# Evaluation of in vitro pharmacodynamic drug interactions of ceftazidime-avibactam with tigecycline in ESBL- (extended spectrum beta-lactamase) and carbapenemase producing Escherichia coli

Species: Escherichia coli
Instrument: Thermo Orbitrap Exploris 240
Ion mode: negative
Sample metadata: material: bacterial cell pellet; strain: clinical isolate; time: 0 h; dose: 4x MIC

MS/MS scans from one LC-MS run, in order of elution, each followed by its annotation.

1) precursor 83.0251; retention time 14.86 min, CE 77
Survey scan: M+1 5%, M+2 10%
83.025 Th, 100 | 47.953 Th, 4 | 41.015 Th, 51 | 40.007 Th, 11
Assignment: The ion is C3H3N2O-. (p = 1.00).
Possible structures for C3H4N2O [M-H]- (probability): 1,3-Dihydroimidazol-2-one, O=c1[nH]cc[nH]1, p=0.12; Cyanoacetamide, N#CCC(N)=O, p=0.03; not listed, p=0.85

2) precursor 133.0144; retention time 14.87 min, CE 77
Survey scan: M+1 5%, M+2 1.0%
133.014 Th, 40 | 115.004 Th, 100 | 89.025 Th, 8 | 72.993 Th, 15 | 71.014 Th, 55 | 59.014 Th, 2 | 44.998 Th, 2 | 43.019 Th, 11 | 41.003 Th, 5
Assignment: Main product ions: 115.004 C4H3O4-, 72.993 C2HO3-, 71.014 C3H3O2-. Malic acid, C4H6O5, [M-H]-, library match (level 2). SMILES O=C(O)CC(O)C(=O)O

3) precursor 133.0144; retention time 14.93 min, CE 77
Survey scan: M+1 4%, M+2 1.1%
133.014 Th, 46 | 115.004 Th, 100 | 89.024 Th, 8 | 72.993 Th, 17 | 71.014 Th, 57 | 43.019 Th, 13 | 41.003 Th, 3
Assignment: Losses: H2O (water) to 115.004, CO2 (carbon dioxide) to 89.024, C2H4O2 (acetic acid) to 72.993. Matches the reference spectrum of Malic acid. Formula C4H6O5, ion [M-H]-, structure O=C(O)CC(O)C(=O)O.

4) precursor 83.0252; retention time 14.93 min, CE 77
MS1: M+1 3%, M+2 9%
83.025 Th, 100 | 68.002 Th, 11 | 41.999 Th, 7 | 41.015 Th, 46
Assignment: C3H3N2O-; most likely C3H4N2O as [M-H]-. No structure assigned. (p = 0.99).
Possible structures for C3H4N2O [M-H]- (probability): N-cyanoacetamide, CC(=O)NC#N, p=0.37; not listed, p=0.63

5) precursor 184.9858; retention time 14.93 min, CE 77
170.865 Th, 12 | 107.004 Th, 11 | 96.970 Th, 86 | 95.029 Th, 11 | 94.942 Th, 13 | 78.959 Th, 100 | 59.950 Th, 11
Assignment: Peaks explained: 96.970 H2O4P-, 78.959 O3P-. C3H6O7P-; most likely C3H7O7P as [M-H]-. No structure assigned. (p = 0.95).
Possible structures for C3H7O7P [M-H]- (probability): 3-phosphoglyceric acid, O=C(O)C(O)COP(=O)(O)O, p=0.16; 2-phosphoglyceric acid, O=C(O)C(CO)OP(=O)(O)O, p=0.08; not listed, p=0.76

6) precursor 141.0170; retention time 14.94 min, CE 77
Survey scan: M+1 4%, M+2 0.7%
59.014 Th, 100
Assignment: The ion is C4H6NaO4-. Another ion of the same compound would help confirm this. (p = 0.91)

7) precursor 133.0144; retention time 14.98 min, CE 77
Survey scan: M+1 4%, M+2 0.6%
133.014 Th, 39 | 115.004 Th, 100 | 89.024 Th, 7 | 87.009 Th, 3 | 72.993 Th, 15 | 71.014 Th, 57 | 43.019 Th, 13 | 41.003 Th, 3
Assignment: Neutral losses: H2O (water) to 115.004, C2H4O2 (acetic acid) to 72.993. [M-H]- of Malic acid (C4H6O5); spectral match. O=C(O)CC(O)C(=O)O

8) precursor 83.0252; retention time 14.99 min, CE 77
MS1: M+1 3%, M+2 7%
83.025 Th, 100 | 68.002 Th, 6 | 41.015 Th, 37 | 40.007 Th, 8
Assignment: C3H3N2O-; most likely C3H4N2O as [M-H]-. No structure assigned. (p = 0.99).
Possible structures for C3H4N2O [M-H]- (probability): N-cyanoacetamide, CC(=O)NC#N, p=0.43; not listed, p=0.57

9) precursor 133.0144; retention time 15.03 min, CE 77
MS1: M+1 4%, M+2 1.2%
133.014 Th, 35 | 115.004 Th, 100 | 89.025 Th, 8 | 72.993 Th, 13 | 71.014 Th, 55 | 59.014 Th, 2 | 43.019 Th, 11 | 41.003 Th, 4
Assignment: Losses: H2O (water) to 115.004, C2H4O2 (acetic acid) to 72.993. Level 2: Malic acid | C4H6O5 | [M-H]- | OC(=O)C(O)CC(=O)O

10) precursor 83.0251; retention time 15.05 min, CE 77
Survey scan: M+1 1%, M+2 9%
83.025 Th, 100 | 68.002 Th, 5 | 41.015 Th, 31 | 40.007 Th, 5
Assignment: C3H3N2O-; most likely C3H4N2O as [M-H]-. No structure assigned. (p = 0.99).
Possible structures for C3H4N2O [M-H]- (probability): N-cyanoacetamide, CC(=O)NC#N, p=0.43; not listed, p=0.57

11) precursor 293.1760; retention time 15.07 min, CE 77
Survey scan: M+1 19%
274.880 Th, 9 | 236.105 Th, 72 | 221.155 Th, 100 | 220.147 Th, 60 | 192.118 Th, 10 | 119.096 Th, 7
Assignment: Precursor ion composition C17H25O4-; no structure assigned.

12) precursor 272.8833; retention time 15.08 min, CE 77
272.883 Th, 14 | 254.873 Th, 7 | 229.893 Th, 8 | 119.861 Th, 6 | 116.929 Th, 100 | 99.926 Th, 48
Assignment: Unassigned.
